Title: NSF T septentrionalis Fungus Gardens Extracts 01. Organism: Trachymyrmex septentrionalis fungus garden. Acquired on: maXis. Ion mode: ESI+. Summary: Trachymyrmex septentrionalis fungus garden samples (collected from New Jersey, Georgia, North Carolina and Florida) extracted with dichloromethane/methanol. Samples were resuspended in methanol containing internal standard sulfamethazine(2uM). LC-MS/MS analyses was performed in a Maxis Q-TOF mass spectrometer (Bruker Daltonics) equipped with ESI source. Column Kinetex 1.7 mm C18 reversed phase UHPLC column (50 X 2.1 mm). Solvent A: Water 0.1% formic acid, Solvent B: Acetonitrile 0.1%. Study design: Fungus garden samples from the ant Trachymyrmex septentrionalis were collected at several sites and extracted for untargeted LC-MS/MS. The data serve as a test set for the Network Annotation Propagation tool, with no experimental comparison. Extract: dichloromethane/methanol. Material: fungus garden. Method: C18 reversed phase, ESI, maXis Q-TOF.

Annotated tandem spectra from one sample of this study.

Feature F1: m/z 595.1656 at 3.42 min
168.0468 | 14 / 184.0722 | 7 / 204.1148 | 11 C13H16O2+• / 208.1028 | 8 / 211.0709 | 8 / 215.0519 | 9 /
223.9987 | 6 / 229.0333 | 11 C9H9O7+ / 229.0706 | 7 C10H13O6+ / 247.9954 | 9 / 250.1044 | 7 / 257.0765 | 6 /
260.0858 | 8 / 268.0043 | 6 / 274.1363 | 8 / 282.1294 | 8 / 283.1221 | 12 / 287.0540 | 100 C15H11O6+ /
288.0623 | 23 C15H12O6+• / 291.1867 | 10 / 342.0872 | 7 / 344.1613 | 6 / 355.1520 | 12 C21H23O5+ / 369.1320 | 8 C21H21O6+ /
370.0789 | 7 / 386.1339 | 7 / 389.0135 | 11 C17H9O11+ / 392.1241 | 7 / 403.0985 | 8 / 413.0234 | 7 /
429.0213 | 9 / 455.2350 | 7 / 471.1165 | 7 / 485.0764 | 7 / 494.2291 | 7 / 593.2798 | 9
Ion formula C27H31O15+; adduct and structure open. Class: Flavonoids. Estimated probability 0.99.

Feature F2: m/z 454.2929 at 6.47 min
225.1638 | 3 / 275.2590 | 4 / 282.2784 | 16 C18H36NO+ / 283.2811 | 5 / 313.2730 | 100 C19H37O3+ / 314.2769 | 18
lysophosphatidylethanolamine; LPE 16:0; C21H44NO7P; [M+H]+. Branching and the place of the chain on the backbone are not determined.

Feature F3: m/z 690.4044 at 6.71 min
187.1537 | 1 / 257.1309 | 1 / 323.2375 | 1 C23H31O+ / 340.1816 | 1 / 353.6891 | 2 / 354.1867 | 2 /
403.2485 | 1 C24H35O5+ / 409.2110 | 1 C22H30N2NaO4+ / 420.2448 | 1 / 422.2536 | 1 / 427.2097 | 2 C23H32NaO6+ / 443.2623 | 1 /
460.2524 | 1 / 478.2493 | 5 / 503.2888 | 1 C31H39N2O4+ / 505.2781 | 1 / 515.2916 | 1 / 531.3120 | 1 /
551.5313 | 1 / 558.2081 | 1 / 577.3208 | 13 / 578.3237 | 3 / 579.3231 | 1 / 628.3699 | 2 /
641.2897 | 1 / 646.3769 | 2 C31H53N5NaO8+ (C2H4O lost) / 647.3790 | 1 / 648.3805 | 1 C32H55N3NaO9+ (CH2N2 lost) / 660.3865 | 1 / 669.4337 | 1 /
672.3978 | 3 / 673.2320 | 1 / 673.3997 | 2 C33H56N5NaO8+• / 676.3492 | 1 / 688.4341 | 1 / 690.4039 | 100 C33H57N5NaO9+ precursor
Likely formula C33H57N5O9 ([M+Na]+, ion C33H57N5NaO9+). Class: Peptidomimetics. Estimated probability 0.94.
Structure candidates for C33H57N5O9 [M+Na]+, most likely first: Stephensiolide F, CCCCCCC=CCCCC(=O)NC1C(=O)NC(CO)C(=O)NC(CO)C(=O)NC(C(C)C)C(=O)NC(C(C)CC)C(=O)OC1C (29%) | not listed (71%)

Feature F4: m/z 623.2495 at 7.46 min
187.1494 | 7 / 408.2443 | 5 / 455.9948 | 6 / 463.2062 | 5 / 473.1927 | 7 / 490.2090 | 7 /
491.2444 | 8 / 499.2129 | 13 / 501.2246 | 9 / 502.1881 | 12 C32H26N2O4+• / 517.2262 | 20 C34H31NO4+• / 529.2209 | 25 /
530.2168 | 8 C31H32NO7+ (C4H3N3 lost) / 545.2183 | 100 C33H29N4O4+ (C2H6O3 lost) / 546.2245 | 42 / 547.2258 | 11 / 555.2058 | 6 / 556.1940 | 11 C30H28N4O7+• /
562.2198 | 6 / 563.2258 | 27 C33H31N4O5+ (C2H4O2 lost) / 564.2427 | 21 / 565.2369 | 14 / 573.2134 | 63 C34H29N4O5+ (CH6O2 lost) / 574.2162 | 18 /
577.2383 | 10 / 590.2814 | 7 / 591.2230 | 12 C34H31N4O6+ (CH4O lost) / 591.2554 | 14 / 592.2297 | 8 / 605.2380 | 82 C35H33N4O6+ (H2O lost) /
606.2433 | 23 / 607.2468 | 12 / 608.2593 | 6 / 620.4420 | 6 / 621.4561 | 7 / 623.2475 | 51 C35H35N4O7+ precursor
Likely formula C35H34N4O7 ([M+H]+, ion C35H35N4O7+). Estimated probability 0.95.

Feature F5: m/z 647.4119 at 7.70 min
169.1038 | 2 / 226.1557 | 2 / 273.2310 | 2 / 277.0395 | 1 / 280.1982 | 2 / 288.2313 | 2 /
297.1874 | 2 / 325.0640 | 3 / 361.2592 | 2 C19H37O6+ / 365.1706 | 2 / 381.2560 | 1 / 411.3737 | 2 /
428.3594 | 2 / 450.5302 | 3 / 465.2513 | 2 / 468.3569 | 2 / 498.4510 | 1 / 503.3038 | 2 /
511.1389 | 2 / 550.5295 | 3 / 574.3372 | 1 / 584.1158 | 1 / 585.4126 | 22 C34H58NaO6+ (CH2O3 lost) / 586.4222 | 6 C34H59NaO6+• /
603.1252 | 1 / 603.2341 | 2 / 611.1873 | 2 / 613.4923 | 1 / 617.3193 | 1 / 618.2597 | 1 /
642.8755 | 1 / 644.3742 | 2 / 644.4475 | 2 / 645.3187 | 4 / 645.4642 | 2 / 647.4118 | 100 C35H60NaO9+ precursor
Likely formula C35H60O9 ([M+Na]+, ion C35H60NaO9+). Another ion of the same compound would help confirm this. Estimated probability 0.91.

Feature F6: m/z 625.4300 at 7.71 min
187.1508 | 6 / 199.1518 | 13 / 205.1203 | 8 / 207.1380 | 6 C13H19O2+ / 219.1351 | 9 / 219.2123 | 12 /
221.2284 | 7 / 227.1780 | 9 / 233.1564 | 7 / 233.2273 | 9 C17H29+ / 241.1629 | 8 / 241.1958 | 23 C18H25+ /
245.1532 | 6 C16H21O2+ / 247.1701 | 6 C16H23O2+ / 255.2054 | 7 / 256.2149 | 7 / 273.1832 | 12 / 288.2040 | 10 /
301.2184 | 6 / 311.2370 | 7 C22H31O+ / 315.2377 | 6 / 315.2628 | 9 / 341.3191 | 9 C25H41+ / 371.3009 | 6 /
381.3509 | 83 C28H45+ / 382.3579 | 32 C28H46+• / 391.3328 | 12 / 399.3615 | 90 C28H47O+ / 400.3619 | 18 / 409.3450 | 58 /
410.3489 | 18 / 427.3573 | 100 C29H47O2+ / 428.3620 | 43 / 429.3618 | 7 / 445.3744 | 8 / 622.0421 | 6
Likely formula C35H60O9 ([M+H]+, ion C35H61O9+). Class: Steroids and steroid derivatives. Estimated probability 0.94.

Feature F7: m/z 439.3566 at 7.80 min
171.1146 | 10 / 175.1502 | 15 / 179.1811 | 9 / 185.1334 | 17 / 187.1480 | 58 C14H19+ / 189.1664 | 18 /
199.1475 | 39 C15H19+ / 200.1514 | 9 / 201.1633 | 78 C15H21+ / 202.1665 | 11 / 203.1824 | 13 / 205.1959 | 11 C15H25+ /
213.1644 | 100 C16H21+ / 214.1670 | 27 / 215.1772 | 87 / 216.1819 | 17 / 219.1374 | 11 C14H19O2+ / 227.1800 | 23 C17H23+ /
229.1954 | 29 C17H25+ / 231.1424 | 11 / 231.1730 | 17 / 241.1959 | 42 C18H25+ / 242.2030 | 10 / 243.2114 | 33 C18H27+ /
244.2150 | 10 / 245.1520 | 12 / 255.2116 | 39 C19H27+ / 256.2181 | 10 / 257.2262 | 28 C19H29+ / 259.1653 | 28 /
260.1702 | 9 / 269.2257 | 57 C20H29+ / 296.2435 | 10 / 393.3510 | 91 C29H45+ (CH2O2 lost) / 394.3581 | 39 C29H46+• / 439.3612 | 11 C30H47O2+ precursor
Ion formula C30H47O2+; adduct and structure open. Estimated probability 1.00.

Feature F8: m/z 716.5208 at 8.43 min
195.0016 | 6 / 239.2325 | 5 / 240.2431 | 5 / 260.2351 | 3 / 263.2360 | 8 C18H31O+ / 264.2385 | 3 /
306.2799 | 5 C20H36NO+ / 313.2739 | 6 C19H37O3+ / 341.2479 | 3 / 524.4720 | 4 / 545.4378 | 4 / 575.5032 | 100 C37H67O4+ /
576.5052 | 44 / 577.5106 | 10 / 593.1861 | 3 / 679.5159 | 12 / 680.5116 | 10
Fragments are those of a phosphatidylethanolamine. Mass fits PE 34:2, C39H74NO8P, as [M+H]+. Sum composition; the individual chains are not resolved.

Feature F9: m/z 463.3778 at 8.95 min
185.1324 | 11 C14H17+ / 187.1495 | 11 / 191.1095 | 7 / 199.1490 | 19 / 201.1629 | 10 C15H21+ / 205.1227 | 13 C13H17O2+ /
207.1388 | 7 / 213.1642 | 13 C16H21+ / 227.1797 | 24 C17H23+ / 233.1520 | 7 / 233.2274 | 12 / 235.2392 | 6 /
241.1936 | 42 / 245.1523 | 10 C16H21O2+ / 245.1891 | 11 C17H25O+ / 247.2409 | 9 C18H31+ / 255.2096 | 15 / 269.1914 | 11 /
269.2196 | 7 / 283.2030 | 7 / 283.2441 | 11 / 287.2007 | 12 / 297.2542 | 10 / 311.2370 | 8 /
315.2333 | 9 / 329.3221 | 8 / 341.3190 | 17 C25H41+ / 381.3515 | 100 C28H45+ (CH6O4 lost) / 382.3546 | 35 / 383.3592 | 7 /
391.3317 | 16 / 399.3632 | 42 C28H47O+ (CH2O2 + H2O lost) / 409.3459 | 52 C29H45O+ (3 H2O lost) / 410.3500 | 19 / 427.3548 | 32 C29H47O2+ (2 H2O lost) / 428.3575 | 11
Likely formula C29H50O4 ([M+H]+, ion C29H51O4+). Estimated probability 0.98.

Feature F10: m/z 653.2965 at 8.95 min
479.2432 | 9 / 507.2776 | 8 / 537.2508 | 4 / 551.2617 | 10 C30H37N3O7+• / 552.2678 | 3 / 561.2484 | 12 C34H33N4O4+ (C3H8O3 lost) /
562.2515 | 5 / 564.2727 | 16 C36H38NO5+ (CH3N3O2 lost) / 565.2787 | 23 C34H37N4O4+ (C3H4O3 lost) / 566.2889 | 100 C36H40NO5+ (CHN3O2 lost) / 567.2909 | 31 / 568.2905 | 9 /
593.2766 | 15 C35H37N4O5+ (C2H4O2 lost) / 594.2812 | 5 / 621.2747 | 12 / 622.2748 | 6 / 651.2820 | 6 / 653.2977 | 24 C37H41N4O7+ precursor
Likely formula C37H40N4O7 ([M+H]+, ion C37H41N4O7+). Class: Tetrapyrroles and derivatives. Estimated probability 0.95.
Structure candidates for C37H40N4O7 [M+H]+, most likely first: C=Cc1c(C)c2cc3nc(c4c5nc(cc6[nH]c(cc1[nH]2)c(C)c6CC)C(C)=C5C(=O)OC4(OC)C(=O)OC)C(CCC(=O)OC)C3C (15%) | C=Cc1c(C)c2cc3nc(c(C(=O)C(=O)OC)c4nc(cc5[nH]c(cc1[nH]2)c(C)c5CC)C(C)=C4C(=O)OC)C(CCC(=O)OC)C3C (in silico) (5%) | not listed (80%)

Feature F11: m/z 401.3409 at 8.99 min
175.1150 | 11 / 185.1397 | 4 / 187.1468 | 4 / 189.1254 | 9 / 191.1779 | 9 / 197.1330 | 7 C15H17+ /
199.1470 | 9 C15H19+ / 201.1300 | 8 / 207.2084 | 4 / 210.9340 | 4 / 211.1452 | 6 / 213.1609 | 4 /
215.1427 | 7 C15H19O+ / 215.1820 | 5 / 217.1941 | 9 C16H25+ / 225.1627 | 4 / 227.1803 | 5 C17H23+ / 233.2249 | 6 /
239.1757 | 7 / 247.2429 | 7 C18H31+ / 253.1990 | 9 / 267.2092 | 4 / 271.2052 | 6 C19H27O+ / 275.2359 | 4 C19H31O+ /
285.2590 | 5 / 291.2720 | 5 / 297.2558 | 5 / 317.2837 | 4 C22H37O+ (C5H8O lost) / 325.2905 | 5 / 341.2825 | 8 C24H37O+ (C3H8O lost) /
342.2831 | 5 / 365.3195 | 29 C27H41+ (2 H2O lost) / 383.3314 | 49 C27H43O+ (H2O lost) / 384.3380 | 4 / 385.3430 | 6 / 401.3400 | 100 C27H45O2+ precursor
Ion formula C27H45O2+; adduct and structure open. Class: Steroids and steroid derivatives. Estimated probability 1.00.
Structure candidates for C27H44O2 [M+H]+, most likely first: alfacalcidol, C=C1C(=CC=C2CCCC3(C)C2CCC3C(C)CCCC(C)C)CC(O)CC1O (31%) | Calcidiol, C=C1CCC(O)CC1=CC=C1CCCC2(C)C1CCC2C(C)CCCC(C)(C)O (15%) | cholesta-5,7-dien-3beta,25-diol, CC(CCCC(C)(C)O)C1CCC2C3=CC=C4CC(O)CCC4(C)C3CCC21C (8%) | not listed (46%)

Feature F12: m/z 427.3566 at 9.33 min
183.1184 | 2 / 185.1300 | 3 / 188.1201 | 3 / 197.1295 | 2 / 199.1525 | 7 / 200.1504 | 2 /
201.1363 | 2 / 201.1531 | 2 / 211.1476 | 3 C16H19+ / 213.1658 | 4 / 215.1425 | 4 C15H19O+ / 219.1762 | 3 /
228.1815 | 3 / 228.9949 | 2 / 252.1901 | 5 / 253.1924 | 13 / 254.2022 | 3 / 255.2061 | 3 /
257.0451 | 2 / 257.1884 | 3 / 261.2578 | 2 C19H33+ / 269.1898 | 5 C19H25O+ / 270.1956 | 2 / 271.2103 | 8 /
289.2134 | 3 / 307.2466 | 7 / 308.2397 | 2 / 311.2325 | 2 / 324.3134 | 2 / 343.2575 | 2 /
391.3285 | 4 / 392.3345 | 2 / 409.3459 | 34 C29H45O+ (H2O lost) / 410.3534 | 12 C29H46O+• / 411.3564 | 5 / 427.3556 | 100 C29H47O2+ precursor
Ion formula C29H47O2+; adduct and structure open. Class: Steroids and steroid derivatives. Estimated probability 0.99.

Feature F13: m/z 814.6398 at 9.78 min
184.0757 | 18 C12H10NO+ / 194.1990 | 4 / 220.2097 | 4 / 224.1003 | 3 / 243.2153 | 6 / 259.2003 | 3 /
260.2320 | 3 / 261.2216 | 15 C18H29O+ / 278.2460 | 9 / 279.2495 | 5 / 296.2592 | 6 C18H34NO2+ / 314.2705 | 4 /
335.1704 | 3 / 356.3557 | 9 / 485.4728 | 3 / 505.3470 | 3 / 601.5190 | 3 / 616.5774 | 8 /
618.5723 | 3 / 634.5777 | 100 C40H76NO4+ / 635.0219 | 6 / 635.5779 | 49 C44H75O2+ / 636.5867 | 8 / 652.5771 | 11 C44H76O3+• /
653.5911 | 6 / 737.5044 | 3
Likely formula C46H87NO10 ([M+H]+, ion C46H88NO10+). Class: Sphingolipids. Estimated probability 0.93.

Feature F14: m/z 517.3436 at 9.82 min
207.1758 | 3 / 251.0476 | 27 C12H12O4P+ / 262.1788 | 3 / 307.1100 | 85 C16H20O4P+ / 307.3169 | 4 / 308.1093 | 9 /
363.1703 | 100 C20H28O4P+ / 364.1714 | 14 / 419.2372 | 9 / 420.2391 | 3 / 500.4444 | 4 / 515.3694 | 4
Likely formula C31H49O4P ([M+H]+, ion C31H50O4P+). Class: Organic phosphoric acids and derivatives. Estimated probability 0.93.
Structure candidates for C31H49O4P [M+H]+, most likely first: CC(C)OP(=O)(Oc1ccc(C(C)(C)C)cc1C(C)(C)C)Oc1ccc(C(C)(C)C)cc1C(C)(C)C (in silico) (14%) | CCCOP(=O)(Oc1ccc(C(C)(C)C)cc1C(C)(C)C)Oc1ccc(C(C)(C)C)cc1C(C)(C)C (in silico) (6%) | not listed (80%)

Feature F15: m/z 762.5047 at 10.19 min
184.0719 | 100 C9H12O4+• / 185.0754 | 10 / 259.2475 | 13 / 263.2402 | 6 / 276.2685 | 7 C19H34N+ / 278.2709 | 7 /
279.2807 | 8 / 295.0809 | 8 / 302.1844 | 7 C13H30NNaO3P+ / 315.2118 | 9 C24H27+ / 359.2714 | 7 / 369.1457 | 8 /
431.1378 | 8 / 433.0920 | 6 / 439.2217 | 8 C21H37NaO6P+ / 457.2226 | 10 C22H36NO7P+• / 467.1188 | 6 / 477.3855 | 7 /
577.5287 | 6 C39H70NaO+ / 594.4877 | 7 / 599.5033 | 33 / 600.4993 | 22 C38H66NO4+ / 621.4859 | 41 / 622.4852 | 31 /
623.4885 | 9 / 639.5000 | 6 / 680.4564 | 6 / 694.6653 | 7 / 700.5221 | 6 / 719.4628 | 26 C39H69NaO8P+ (C2H5N lost) /
720.4545 | 11 C38H68NNaO8P+ (C3H6 lost) / 723.9667 | 7 / 759.4894 | 9 / 759.5584 | 8 / 760.5781 | 7 / 762.5073 | 27 C41H74NNaO8P+ precursor
Ion formula C41H74NNaO8P+; adduct and structure open. Another ion of the same compound would help confirm this. Estimated probability 0.97.

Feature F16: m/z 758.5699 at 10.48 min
184.0725 | 100 C5H15NO4P+ / 185.0740 | 8 / 439.2265 | 4 / 508.4041 | 3 / 621.4870 | 9 / 704.6371 | 4 /
755.5140 | 8 / 756.5129 | 10 / 756.6140 | 4
[M+H]+ of PC 34:2, C42H80NO8P (rule-based lipid annotation). Sum composition; the individual chains are not resolved.

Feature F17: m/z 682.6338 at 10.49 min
205.1878 | 5 / 233.2246 | 8 / 238.2526 | 4 C16H32N+ / 245.2241 | 9 / 257.2295 | 4 / 262.2529 | 91 C18H32N+ /
263.2451 | 21 / 264.2429 | 7 / 280.2631 | 98 C18H34NO+ / 281.2640 | 28 / 282.2482 | 4 / 282.2732 | 8 /
285.2524 | 5 / 298.2747 | 69 C18H36NO2+ / 299.2793 | 15 / 300.2814 | 5 / 309.1360 | 4 / 314.2670 | 6 /
316.2914 | 7 / 349.3446 | 5 C24H45O+ / 366.3683 | 8 / 377.3217 | 9 / 384.3806 | 22 / 385.3895 | 4 /
426.4001 | 5 / 515.4026 | 4 / 628.5982 | 13 / 630.6107 | 5 / 646.6158 | 38 C42H80NO3+ (2 H2O lost) / 647.6148 | 19 /
664.6235 | 100 C42H82NO4+ (H2O lost) / 665.6282 | 54 / 666.6261 | 16 / 680.5206 | 7 / 680.6355 | 4 / 682.6278 | 6 C42H84NO5+ precursor
Likely formula C42H83NO5 ([M+H]+, ion C42H84NO5+). Estimated probability 0.97.

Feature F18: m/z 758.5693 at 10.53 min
184.0733 | 100 C5H15NO4P+ / 203.1411 | 3 / 262.2523 | 3 / 378.2328 | 3 / 412.3643 | 3 / 450.2610 | 3 /
483.2632 | 3 / 504.2348 | 4 / 570.4965 | 3 / 571.4677 | 3 / 575.5031 | 9 C37H67O4+ / 599.5013 | 7 C39H67O4+ /
615.6088 | 4 / 616.5319 | 3 / 621.4774 | 16 / 704.6235 | 4 / 755.5096 | 12 / 756.5145 | 9 /
756.5981 | 4 / 756.7411 | 5
PC 34:2, C42H80NO8P, [M+H]+; phosphatidylcholine by its class-specific fragments. Sum composition; the individual chains are not resolved.
